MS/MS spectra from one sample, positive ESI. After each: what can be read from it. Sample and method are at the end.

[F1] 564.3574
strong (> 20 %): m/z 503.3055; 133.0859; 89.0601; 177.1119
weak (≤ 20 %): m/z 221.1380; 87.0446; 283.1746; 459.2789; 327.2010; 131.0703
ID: Fragments: 503.3055 C22H47O12+, 89.0601 C4H9O2+. Formula C24H50O13 ([M+NH4]+), rings plus double bonds: 0. No structure assigned. Retention time: 193 s.

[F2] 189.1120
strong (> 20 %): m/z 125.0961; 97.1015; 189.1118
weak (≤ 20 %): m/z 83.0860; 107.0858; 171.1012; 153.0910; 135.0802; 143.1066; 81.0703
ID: Main product ions: 125.0961 C8H13O+, 107.0858 C8H11+, 97.1015 C7H13+, 83.0860 C6H11+. Level 2: Azelaic acid | C9H16O4 | [M+H]+ | O=C(O)CCCCCCCC(=O)O In shorthand, FA 9:1;O2. (Fatty Acyls). Retention time: 222 s.

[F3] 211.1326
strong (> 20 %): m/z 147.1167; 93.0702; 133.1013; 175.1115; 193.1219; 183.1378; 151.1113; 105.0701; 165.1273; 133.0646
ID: The precursor loses H2O (water) to 193.1219, H4O2 (two waters) to 175.1115. Tentative: Jasmonic acid (C12H18O3, [M+H]+), CCC=CCC1C(=O)CCC1CC(=O)O, or a close isomer. Compound class: Lipids and lipid-like molecules > Fatty Acyls. Retention time: 281 s.

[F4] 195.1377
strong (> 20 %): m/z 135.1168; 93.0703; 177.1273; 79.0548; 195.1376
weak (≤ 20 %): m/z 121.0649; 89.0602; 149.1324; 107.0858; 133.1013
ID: Neutral losses: H2O (water) to 177.1273, C2H4O2 (acetic acid) to 135.1168. Putatively Dihydrojasmonic Acid (C12H20O3, [M+H-H2O]+): CCCCCC1C(=O)CCC1CC(=O)O Regioisomers cannot be ruled out by MS2. Compound class: Lipids and lipid-like molecules / Fatty Acyls. Retention time: 296 s.

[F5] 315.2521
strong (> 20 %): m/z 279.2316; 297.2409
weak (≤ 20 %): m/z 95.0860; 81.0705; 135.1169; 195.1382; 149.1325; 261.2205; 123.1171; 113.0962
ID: C18H34O4, [M+H]+: FA 18:1;O2 or an isomer (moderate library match). The places of the oxygens and of any double bond are not determined. Class: fatty acid. Retention time: 297 s.

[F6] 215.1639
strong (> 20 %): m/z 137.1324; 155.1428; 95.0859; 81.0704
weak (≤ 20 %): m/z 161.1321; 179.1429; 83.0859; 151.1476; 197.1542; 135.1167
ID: Neutral losses: H4O2 (two waters) to 179.1429, C2H4O2 (acetic acid) to 155.1428. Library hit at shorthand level: FA 12:1;O | C12H22O3 | [M+H]+. (fatty acid). Retention time: 331 s.

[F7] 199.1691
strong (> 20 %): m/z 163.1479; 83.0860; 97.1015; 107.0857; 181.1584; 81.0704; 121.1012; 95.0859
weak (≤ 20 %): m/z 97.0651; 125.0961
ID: Assigned ions: 163.1479 C12H19+, 97.1015 C7H13+, 83.0860 C6H11+. C12H24O3, seen as [M+H-H2O]+. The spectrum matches 3-hydroxylauric acid, CCCCCCCCCC(O)CC(=O)O (MSI level 2). The spectrum does not place double bonds or branches. Compound class: Organic acids and derivatives / Hydroxy acids and derivatives. Retention time: 334 s.

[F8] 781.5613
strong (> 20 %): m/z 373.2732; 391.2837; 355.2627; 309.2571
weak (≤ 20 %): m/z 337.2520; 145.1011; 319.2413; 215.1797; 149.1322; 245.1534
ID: Fragments: 391.2837 C24H39O4+, 373.2732 C24H37O3+, 355.2627 C24H35O2+, 309.2571 C23H33+. Tentative: 12-Ketolithocholic acid (C24H38O4, [2M+H]+), CC(CCC(=O)O)C1CCC2C3CCC4CC(O)CCC4(C)C3CC(=O)C12C, or a close isomer. Compound class: Steroids and steroid derivatives. Retention time: 346 s.

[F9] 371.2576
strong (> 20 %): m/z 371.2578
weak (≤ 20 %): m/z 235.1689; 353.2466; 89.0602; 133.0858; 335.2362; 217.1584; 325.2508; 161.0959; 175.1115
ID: Fragments: 353.2466 C24H33O2+, 335.2362 C24H31O+, 235.1689 C15H23O2+, 217.1584 C15H21O+. C24H34O3, [M+H]+: CC(CCC(=O)O)C1CCC2C3=CC=C4CC(=O)CCC4(C)C3CCC21C or an isomer (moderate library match). Retention time: 393 s.

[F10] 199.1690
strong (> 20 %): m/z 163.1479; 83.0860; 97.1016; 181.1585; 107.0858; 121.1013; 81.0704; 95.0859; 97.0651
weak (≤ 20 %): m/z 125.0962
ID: Neutral losses: H2O (water) to 181.1585, H4O2 (two waters) to 163.1479. C12H24O3, seen as [M+H-H2O]+. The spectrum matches 3-hydroxylauric acid, CCCCCCCCCC(O)CC(=O)O (MSI level 2). Shorthand FA 12:0;O. Chain isomers are possible. Compound class: Hydroxy acids and derivatives. Retention time: 405 s.

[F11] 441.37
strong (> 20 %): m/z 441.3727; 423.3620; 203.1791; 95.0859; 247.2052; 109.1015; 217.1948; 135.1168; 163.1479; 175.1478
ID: Neutral losses: H2O (water) to 423.3620. Formula C30H48O2, ion [M+H]+. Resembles Soyaspongenol C (CC1(C)C=CC2(C)CCC3(C)C(=CCC4C5(C)CCC(O)C(C)(CO)C5CCC43C)C2C1) but not peak for peak; possibly an isomer. Belongs to Prenol lipids. Retention time: 445 s.

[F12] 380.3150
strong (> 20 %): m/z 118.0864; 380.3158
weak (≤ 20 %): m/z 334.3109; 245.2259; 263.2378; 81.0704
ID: Losses: CH2O2 (formic acid (or H2O + CO)) to 334.3109. [M+H]+ of C23H41NO3. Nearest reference: FA 18:2 amide of valine; the fit is partial. (N-acyl amide). Retention time: 471 s.

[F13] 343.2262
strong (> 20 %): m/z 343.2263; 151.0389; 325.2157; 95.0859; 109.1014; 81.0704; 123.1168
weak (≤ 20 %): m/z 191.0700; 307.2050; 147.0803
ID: Fragments: 325.2157 C22H29O2+, 151.0389 C8H7O3+, 123.1168 C9H15+, 109.1014 C8H13+, 95.0859 C7H11+, 81.0704 C6H9+. Tentative: 2-Hydroxy-6-[(8Z,11Z)-8,11,14-pentadecatrien-1-yl]benzoic acid (C22H30O3, [M+H]+), C=CCC=CCC=CCCCCCCCc1cccc(O)c1C(=O)O, or a close isomer. The spectrum does not place double bonds or branches. Compound class: Benzenoids > Benzene and substituted derivatives. Retention time: 475 s.

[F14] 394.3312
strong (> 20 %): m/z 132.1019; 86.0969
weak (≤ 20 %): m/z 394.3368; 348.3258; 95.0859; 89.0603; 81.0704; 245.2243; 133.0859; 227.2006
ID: Assigned ions: 132.1019 C6H14NO2+, 86.0969 C5H12N+. [M+H]+ of FA 18:2 amide of leucine, C24H43NO3; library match, given at the level the spectrum supports. Compound class: N-acyl amide. Retention time: 477 s.

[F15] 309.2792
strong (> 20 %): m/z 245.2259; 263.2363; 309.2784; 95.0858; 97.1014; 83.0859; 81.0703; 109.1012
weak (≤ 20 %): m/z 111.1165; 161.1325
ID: Neutral losses: C2H6O (ethanol) to 263.2363. Lipid FA 18:2 ethyl ester (C20H36O2, [M+H]+), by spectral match. Double-bond position and branching are not determined. Class: fatty acid ester. Retention time: 480 s.

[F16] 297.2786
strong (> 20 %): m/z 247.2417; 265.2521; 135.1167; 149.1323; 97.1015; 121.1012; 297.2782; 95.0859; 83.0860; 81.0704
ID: Peaks explained: 265.2521 C18H33O+, 247.2417 C18H31+, 135.1167 C10H15+. Level 4: C19H36O2 | [M+H]+. Retention time: 483 s.

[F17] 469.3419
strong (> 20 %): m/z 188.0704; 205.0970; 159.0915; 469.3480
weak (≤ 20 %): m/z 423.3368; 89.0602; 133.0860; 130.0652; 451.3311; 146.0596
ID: Main product ions: 205.0970 C11H13N2O2+, 188.0704 C11H10NO2+. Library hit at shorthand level: FA 18:1 amide of tryptophan | C29H44N2O3 | [M+H]+. Belongs to N-acyl amide. Retention time: 483 s.

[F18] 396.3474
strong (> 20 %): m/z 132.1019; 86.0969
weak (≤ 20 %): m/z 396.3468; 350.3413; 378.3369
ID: Assigned ions: 132.1019 C6H14NO2+, 86.0969 C5H12N+. Lipid FA 18:1 amide of leucine (C24H45NO3, [M+H]+), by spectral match. Belongs to N-acyl amide. Retention time: 497 s.

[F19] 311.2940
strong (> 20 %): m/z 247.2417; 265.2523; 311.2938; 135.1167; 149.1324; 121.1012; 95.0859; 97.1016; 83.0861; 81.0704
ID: Assigned ions: 265.2523 C18H33O+, 247.2417 C18H31+, 149.1324 C11H17+, 135.1167 C10H15+. [M+H]+ of FA 18:1 ethyl ester, C20H38O2; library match, given at the level the spectrum supports. The chain is known only by its carbons and double bonds. Compound class: fatty acid ester. Retention time: 504 s.

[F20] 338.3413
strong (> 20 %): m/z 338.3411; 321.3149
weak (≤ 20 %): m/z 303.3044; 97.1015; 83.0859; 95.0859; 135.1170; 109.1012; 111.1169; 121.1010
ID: Main product ions: 321.3149 C22H41O+, 303.3044 C22H39+, 135.1170 C10H15+, 97.1015 C7H13+, 95.0859 C7H11+, 83.0859 C6H11+. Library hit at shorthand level: FA 22:1 amide | C22H43NO | [M+H]+. The chain is known only by its carbons and double bonds. Belongs to fatty acid amide. Retention time: 542 s.

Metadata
Source: Homo sapiens
Instrument: Q Exactive
Method: Q Exactive
Material: feces
Study: AMG SeedGrant
MassIVE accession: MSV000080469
